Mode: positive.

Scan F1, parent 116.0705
mz=70.0652 int=100 C4H8N+ pyrrolinium (proline/pyrrolidine immonium), mz=116.0706 int=85 C5H10NO2+ precursor
-> Best structure, with high confidence: Proline, O=C(O)C1CCCN1 (C5H9NO2, [M+H]+). Class: Carboxylic acids and derivatives. (p = 0.92). Observed at 234 s. Energy setting: 30.
Chance of each structure for C5H9NO2 [M+H]+: Proline, O=C(O)C1CCCN1: 92% | none of these: 8%

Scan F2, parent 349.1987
mz=81.0697 int=1 C6H9+, mz=155.1066 int=2 C9H15O2+ loss of C9H15NaO3, mz=173.1176 int=1 C9H17O3+ loss of C9H13NaO2, mz=207.0994 int=3 C10H16NaO3+ loss of C8H14O2, mz=225.1101 int=3 C10H18NaO4+ loss of C8H12O, mz=251.1261 int=1 C12H20NaO4+ loss of C6H10O, mz=261.1462 int=2 C14H22NaO3+ loss of C4H8O2, mz=286.3018 int=2, mz=331.1895 int=3, mz=349.1987 int=100 C18H30NaO5+ precursor
-> Likely formula C18H30O5 ([M+Na]+, ion C18H30NaO5+). (p = 0.92). Observed at 234 s. Energy setting: 30.

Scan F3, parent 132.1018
mz=86.0964 int=100 C5H12N+ loss of CH2O2, mz=87.0997 int=4, mz=132.1017 int=13 C6H14NO2+ precursor
-> Ion formula C6H14NO2+; adduct and structure open. Class: Carboxylic acids and derivatives. Possibly formed in the source. (p = 1.00). Observed at 234 s. Energy setting: 30.

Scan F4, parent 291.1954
mz=57.0336 int=29, mz=81.0699 int=30 C6H9+, mz=95.0856 int=20 C7H11+ loss of C11H16O3, mz=119.0856 int=25 C9H11+ loss of C9H16O3, mz=135.0805 int=27 C9H11O+ loss of C9H16O2, mz=145.1013 int=19 C11H13+ loss of C7H14O3, mz=147.0806 int=20 C10H11O+ loss of C8H16O2, mz=217.1590 int=21, mz=273.1852 int=59 C18H25O2+ loss of H2O, mz=291.1953 int=100 C18H27O3+ precursor
-> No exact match. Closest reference: FA 18:2;O3 ([M+H-2H2O]+ 293.2111), shifted by -2.0157 (-H2). That gives C18H27O3+. Treat the relationship as a lead only. Observed at 235 s. Energy setting: 30.

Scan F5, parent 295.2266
mz=67.0543 int=36 C5H7+, mz=81.0699 int=56 C6H9+, mz=93.0698 int=35 C7H9+, mz=95.0855 int=48 C7H11+, mz=107.0855 int=38 C8H11+ loss of C10H20O3, mz=109.1012 int=40 C8H13+ loss of C10H18O3, mz=121.1012 int=35 C9H13+ loss of C9H18O3, mz=135.1169 int=31 C10H15+ loss of C8H16O3, mz=277.2163 int=100 C18H29O2+ loss of H2O, mz=295.2257 int=50 C18H31O3+ precursor
-> Ion formula C18H31O3+; adduct and structure open. (p = 1.00). Observed at 235 s. Energy setting: 30.

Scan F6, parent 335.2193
mz=95.0855 int=1 C7H11+, mz=133.1015 int=1 C10H13+, mz=179.0701 int=1, mz=209.1149 int=5 C10H18NaO3+ loss of C8H14O, mz=275.2003 int=2 C18H27O2+ loss of H5NaO2, mz=289.1802 int=2, mz=316.1960 int=1, mz=317.2088 int=10 C18H30NaO3+ loss of H2O, mz=318.2053 int=1, mz=335.2195 int=100 C18H32NaO4+ precursor
-> Ion formula C18H32NaO4+; adduct and structure open. This ion alone may not settle the call. (p = 0.98). Observed at 236 s. Energy setting: 30.

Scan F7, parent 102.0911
mz=42.0339 int=7 C2H4N+ loss of C3H8O, mz=43.0543 int=7 C3H7+ loss of C2H5NO, mz=57.0700 int=8 C4H9+ loss of CH3NO, mz=58.0652 int=25 C3H8N+ loss of C2H4O, mz=60.0444 int=43 C2H6NO+ loss of C3H6, mz=70.0126 int=8, mz=79.0179 int=7, mz=84.0808 int=57 C5H10N+ loss of H2O, mz=85.0649 int=7 C5H9O+ loss of NH3, mz=102.0914 int=100 C5H12NO+ precursor
-> Ion formula C5H12NO+; adduct and structure open. (p = 0.98). Observed at 237 s. Energy setting: 30.

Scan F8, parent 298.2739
mz=60.0444 int=84 C2H6NO+, mz=67.0543 int=7 C5H7+, mz=69.0699 int=6 C5H9+, mz=81.0699 int=10 C6H9+, mz=83.0856 int=5 C6H11+, mz=95.0855 int=10 C7H11+, mz=109.1012 int=4 C8H13+ loss of C10H23NO2, mz=262.2536 int=5, mz=280.2641 int=27 C18H34NO+ loss of H2O, mz=298.2741 int=100 C18H36NO2+ precursor
-> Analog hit: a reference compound | CCCCCCCCCCCCCCCC(=O)NCC(C)O | [M+H]+ | delta -16.0313 | -CH4. That gives C18H35NO2 ([M+H]+). The scaffold is a hypothesis. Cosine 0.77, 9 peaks. Observed at 237 s. Energy setting: 30.

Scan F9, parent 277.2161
mz=79.0543 int=13 C6H7+ loss of C12H22O2, mz=81.0699 int=20 C6H9+ loss of C12H20O2, mz=93.0699 int=29 C7H9+ loss of C11H20O2, mz=95.0855 int=20 C7H11+ loss of C11H18O2, mz=107.0856 int=26 C8H11+ loss of C10H18O2, mz=121.1012 int=33 C9H13+ loss of C9H16O2, mz=135.1169 int=35 C10H15+ loss of C8H14O2, mz=137.0598 int=23 C8H9O2+ loss of C10H20, mz=149.1326 int=20 C11H17+ loss of C7H12O2, mz=277.2159 int=100 C18H29O2+ precursor
-> Ion formula C18H29O2+; adduct and structure open. (p = 1.00). Observed at 237 s. Energy setting: 30.

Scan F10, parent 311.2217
mz=57.0335 int=38 C3H5O+, mz=81.0699 int=61 C6H9+, mz=95.0856 int=66 C7H11+, mz=107.0855 int=48 C8H11+, mz=109.1012 int=41 C8H13+, mz=121.1014 int=36 C9H13+ loss of C9H18O4, mz=125.0962 int=51 C8H13O+ loss of C10H18O3, mz=275.2009 int=100 C18H27O2+ loss of 2 H2O, mz=293.2114 int=100 C18H29O3+ loss of H2O, mz=311.2216 int=57 C18H31O4+ precursor
-> Ion formula C18H31O4+; adduct and structure open. (p = 1.00). Observed at 237 s. Energy setting: 30.

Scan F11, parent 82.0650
mz=40.0263 int=3, mz=41.0386 int=100 C3H5+ loss of C2H3N, mz=42.0339 int=12 C2H4N+ loss of C3H4, mz=55.0543 int=45 C4H7+ loss of HCN, mz=59.0492 int=4, mz=79.0542 int=10, mz=82.0651 int=36 C5H8N+ precursor
-> Ion formula C5H8N+; adduct and structure open. (p = 0.99). Observed at 238 s. Energy setting: 30.

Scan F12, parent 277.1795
mz=81.0699 int=15 C6H9+ loss of C11H16O3, mz=93.0699 int=16 C7H9+ loss of C10H16O3, mz=95.0855 int=10 C7H11+ loss of C10H14O3, mz=107.0855 int=17 C8H11+ loss of C9H14O3, mz=111.0441 int=12 C6H7O2+ loss of C11H18O, mz=121.1012 int=21 C9H13+ loss of C8H12O3, mz=135.1169 int=22 C10H15+ loss of C7H10O3, mz=137.0597 int=100 C8H9O2+ loss of C9H16O, mz=149.1325 int=11 C11H17+ loss of C6H8O3, mz=277.1794 int=12 C17H25O3+ precursor
-> Ion formula C17H25O3+; adduct and structure open. (p = 1.00). Observed at 239 s. Energy setting: 30.

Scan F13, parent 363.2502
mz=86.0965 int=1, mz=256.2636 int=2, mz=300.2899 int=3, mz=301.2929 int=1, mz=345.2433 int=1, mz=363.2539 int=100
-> Not annotated. Observed at 240 s. Energy setting: 30.

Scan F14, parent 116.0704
mz=70.0651 int=100 C4H8N+ pyrrolinium (proline/pyrrolidine immonium), mz=116.0706 int=86 C5H10NO2+ precursor
-> Best structure, with high confidence: Proline, O=C(O)C1CCCN1 (C5H9NO2, [M+H]+). Class: Carboxylic acids and derivatives. (p = 0.92). Observed at 240 s. Energy setting: 30.
Chance of each structure for C5H9NO2 [M+H]+: Proline, O=C(O)C1CCCN1: 92% | none of these: 8%

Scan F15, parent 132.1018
mz=86.0964 int=100 C5H12N+ loss of CH2O2, mz=87.0997 int=4, mz=132.1019 int=13 C6H14NO2+ precursor
-> Likely formula C6H13NO2 ([M+H]+, ion C6H14NO2+). Class: Carboxylic acids and derivatives. (p = 0.99). Observed at 240 s. Energy setting: 30.
Chance of each structure for C6H13NO2 [M+H]+: 2-(propylamino)propanoic acid, CCCNC(C)C(=O)O: 7% | Leucine, CC(C)CC(N)C(=O)O: 7% | none of these: 86%

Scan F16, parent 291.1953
mz=57.0335 int=16, mz=81.0698 int=16 C6H9+, mz=95.0491 int=19 C6H7O+ loss of C12H20O2, mz=107.0855 int=12 C8H11+ loss of C10H16O3, mz=109.0648 int=48 C7H9O+ loss of C11H18O2, mz=135.0804 int=100 C9H11O+ loss of C9H16O2, mz=145.1013 int=11 C11H13+ loss of C7H14O3, mz=217.1588 int=20, mz=273.1851 int=33 C18H25O2+ loss of H2O, mz=291.1955 int=85 C18H27O3+ precursor
-> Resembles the [M+H]+ spectrum of 8-[3-oxo-2-[(E)-pent-2-enyl]cyclopenten-1-yl]octanoic acid (CCC=CCC1=C(CCCCCCCC(=O)O)CCC1=O, m/z 293.2111); the precursor differs by -H2. So [M+H]+ of C18H26O3. The formula is firmer than the structure. Observed at 241 s. Energy setting: 30.

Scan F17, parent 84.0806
mz=41.0386 int=4, mz=42.0339 int=100 C2H4N+ loss of C3H6, mz=43.0543 int=8 C3H7+ loss of C2H3N, mz=84.0808 int=9 C5H10N+ precursor
-> Ion formula C5H10N+; adduct and structure open. Class: Organonitrogen compounds. (p = 0.99). Observed at 243 s. Energy setting: 30.

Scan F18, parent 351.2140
mz=95.0855 int=1 C7H11+, mz=180.1120 int=1, mz=209.1151 int=2 C10H18NaO3+ loss of C8H14O2, mz=264.1698 int=5, mz=289.2150 int=1 C17H30NaO2+ loss of CH2O3, mz=305.1720 int=7 C16H26NaO4+ loss of C2H6O, mz=305.2102 int=3, mz=333.2038 int=8 C18H30NaO4+ loss of H2O, mz=334.2079 int=1, mz=351.2143 int=100 C18H32NaO5+ precursor
-> Likely formula C18H32O5 ([M+Na]+, ion C18H32NaO5+). (p = 0.94). Observed at 243 s. Energy setting: 30.

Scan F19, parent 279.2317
mz=67.0543 int=51 C5H7+, mz=69.0700 int=14 C5H9+, mz=81.0699 int=72 C6H9+ loss of C12H22O2, mz=95.0855 int=77 C7H11+ loss of C11H20O2, mz=109.1012 int=47 C8H13+ loss of C10H18O2, mz=121.1011 int=15 C9H13+ loss of C9H18O2, mz=123.1169 int=35 C9H15+ loss of C9H16O2, mz=137.1324 int=13 C10H17+ loss of C8H14O2, mz=261.2213 int=33 C18H29O+ loss of H2O, mz=279.2319 int=100 C18H31O2+ precursor
-> Ion formula C18H31O2+; adduct and structure open. Class: Fatty Acyls. (p = 1.00). Observed at 243 s. Energy setting: 30.

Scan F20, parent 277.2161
mz=79.0542 int=12 C6H7+ loss of C12H22O2, mz=81.0699 int=17 C6H9+ loss of C12H20O2, mz=93.0698 int=24 C7H9+ loss of C11H20O2, mz=95.0855 int=17 C7H11+ loss of C11H18O2, mz=107.0855 int=21 C8H11+ loss of C10H18O2, mz=121.1011 int=28 C9H13+ loss of C9H16O2, mz=135.1169 int=31 C10H15+ loss of C8H14O2, mz=149.1326 int=15 C11H17+ loss of C7H12O2, mz=259.2059 int=11 C18H27O+ loss of H2O, mz=277.2160 int=100 C18H29O2+ precursor
-> Ion formula C18H29O2+; adduct and structure open. (p = 1.00). Observed at 243 s. Energy setting: 30.

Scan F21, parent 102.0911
mz=42.0339 int=4 C2H4N+ loss of C3H8O, mz=56.0495 int=3 C3H6N+ loss of C2H6O, mz=57.0699 int=5 C4H9+ loss of CH3NO, mz=58.0651 int=21 C3H8N+ loss of C2H4O, mz=59.0603 int=3, mz=60.0444 int=23 C2H6NO+ loss of C3H6, mz=79.0179 int=3, mz=84.0807 int=53 C5H10N+ loss of H2O, mz=85.0648 int=6 C5H9O+ loss of NH3, mz=102.0913 int=100 C5H12NO+ precursor
-> Ion formula C5H12NO+; adduct and structure open. (p = 1.00). Observed at 244 s. Energy setting: 30.

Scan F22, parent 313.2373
mz=67.0543 int=38 C5H7+, mz=81.0698 int=56 C6H9+, mz=95.0854 int=60 C7H11+, mz=107.0857 int=32 C8H11+, mz=109.1012 int=50 C8H13+, mz=121.1011 int=34 C9H13+ loss of C9H20O4, mz=135.1166 int=33 C10H15+ loss of C8H18O4, mz=141.1274 int=49 C9H17O+ loss of C9H16O3, mz=277.2166 int=100 C18H29O2+ loss of 2 H2O, mz=295.2267 int=96 C18H31O3+ loss of H2O
-> Ion formula C18H33O4+; adduct and structure open. (p = 1.00). Observed at 244 s. Energy setting: 30.

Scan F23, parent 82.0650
mz=41.0386 int=100 C3H5+ loss of C2H3N, mz=42.0339 int=15 C2H4N+ loss of C3H4, mz=55.0543 int=44 C4H7+ loss of HCN, mz=59.0492 int=6, mz=79.0543 int=11, mz=82.0651 int=42 C5H8N+ precursor
-> Ion formula C5H8N+; adduct and structure open. (p = 0.99). Observed at 244 s. Energy setting: 30.

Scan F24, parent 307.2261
mz=81.0699 int=24 C6H9+, mz=93.0698 int=12 C7H9+, mz=95.0854 int=17 C7H11+, mz=107.0855 int=15 C8H11+, mz=109.0648 int=15 C7H9O+ loss of C12H22O2, mz=119.0856 int=11 C9H11+ loss of C10H20O3, mz=133.1013 int=12 C10H13+ loss of C9H18O3, mz=275.2006 int=41 C18H27O2+ loss of CH4O, mz=289.1802 int=26, mz=307.2258 int=100 C19H31O3+ precursor
-> Ion formula C19H31O3+; adduct and structure open. (p = 1.00). Observed at 246 s. Energy setting: 30.

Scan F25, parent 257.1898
mz=131.0857 int=13 C10H11+ loss of C8H14O, mz=145.1013 int=30 C11H13+ loss of C7H12O, mz=157.1013 int=12 C12H13+ loss of C6H12O, mz=159.1169 int=23 C12H15+ loss of C6H10O, mz=171.1170 int=10 C13H15+ loss of C5H10O, mz=173.1325 int=17 C13H17+ loss of C5H8O, mz=183.1168 int=9 C14H15+ loss of C4H10O, mz=185.1326 int=32 C14H17+ loss of C4H8O, mz=239.1795 int=23 C18H23+ loss of H2O, mz=257.1902 int=100 C18H25O+ precursor
-> Ion formula C18H25O+; adduct and structure open. (p = 1.00). Observed at 246 s. Energy setting: 30.

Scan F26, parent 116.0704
mz=70.0652 int=100 C4H8N+ pyrrolinium (proline/pyrrolidine immonium), mz=116.0706 int=91 C5H10NO2+ precursor
-> Best structure, with high confidence: Proline, O=C(O)C1CCCN1 (C5H9NO2, [M+H]+). Class: Carboxylic acids and derivatives. (p = 0.92). Observed at 247 s. Energy setting: 30.
Chance of each structure for C5H9NO2 [M+H]+: Proline, O=C(O)C1CCCN1: 92% | none of these: 8%

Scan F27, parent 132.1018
mz=86.0964 int=100 C5H12N+ loss of CH2O2, mz=87.0997 int=3, mz=132.1019 int=12 C6H14NO2+ precursor
-> Likely formula C6H13NO2 ([M+H]+, ion C6H14NO2+). Class: Carboxylic acids and derivatives. (p = 0.99). Observed at 247 s. Energy setting: 30.
Chance of each structure for C6H13NO2 [M+H]+: 2-(propylamino)propanoic acid, CCCNC(C)C(=O)O: 7% | Leucine, CC(C)CC(N)C(=O)O: 7% | none of these: 86%

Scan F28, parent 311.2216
mz=81.0699 int=87 C6H9+, mz=95.0856 int=33 C7H11+, mz=107.0856 int=32 C8H11+, mz=109.0648 int=100 C7H9O+, mz=125.0962 int=42 C8H13O+ loss of C10H18O3, mz=133.1012 int=26 C10H13+ loss of C8H18O4, mz=275.2008 int=92 C18H27O2+ loss of 2 H2O, mz=293.2111 int=58 C18H29O3+ loss of H2O, mz=294.2801 int=24, mz=311.2200 int=28 C18H31O4+ precursor
-> Ion formula C18H31O4+; adduct and structure open. Class: Fatty Acyls. (p = 1.00). Observed at 247 s. Energy setting: 30.

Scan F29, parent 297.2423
mz=60.0444 int=27, mz=67.0543 int=39 C5H7+, mz=81.0699 int=80 C6H9+, mz=95.0855 int=80 C7H11+, mz=109.1012 int=43 C8H13+ loss of C10H20O3, mz=121.1011 int=24 C9H13+ loss of C9H20O3, mz=123.1168 int=28 C9H15+ loss of C9H18O3, mz=261.2216 int=35 C18H29O+ loss of 2 H2O, mz=279.2318 int=100 C18H31O2+ loss of H2O, mz=280.2648 int=62
-> Ion formula C18H33O3+; adduct and structure open. (p = 1.00). Observed at 248 s. Energy setting: 30.

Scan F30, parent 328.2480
mz=69.0699 int=49 C5H9+, mz=81.0698 int=46 C6H9+, mz=93.0699 int=30 C7H9+, mz=97.1012 int=39 C7H13+, mz=107.0855 int=49 C8H11+, mz=125.0961 int=54 C8H13O+, mz=147.1170 int=37 C11H15+ loss of C7H19NO4, mz=189.1118 int=36 C9H17O4+ loss of C9H17N, mz=230.2476 int=31 C14H32NO+ loss of C4H2O3, mz=275.2009 int=100 C18H27O2+ loss of 2 H2O + NH3
-> Ion formula C18H34NO4+; adduct and structure open. (p = 1.00). Observed at 248 s. Energy setting: 30.

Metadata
Species: Medicago sativa (alfalfa silage)
Mass spectrometer: Thermo Orbitrap Exploris 120
Method: positive mode
Material: alfalfa silage
Treatment: Lactiplantibacillus plantarum BX62 inoculation
Sample: sample source: BX62 Silage; factor: BX62 inoculation; chromatography: Reversed phase; Phenomenex Kinetex HILIC (50 x 2.1 mm, 2.6 μm)
Study: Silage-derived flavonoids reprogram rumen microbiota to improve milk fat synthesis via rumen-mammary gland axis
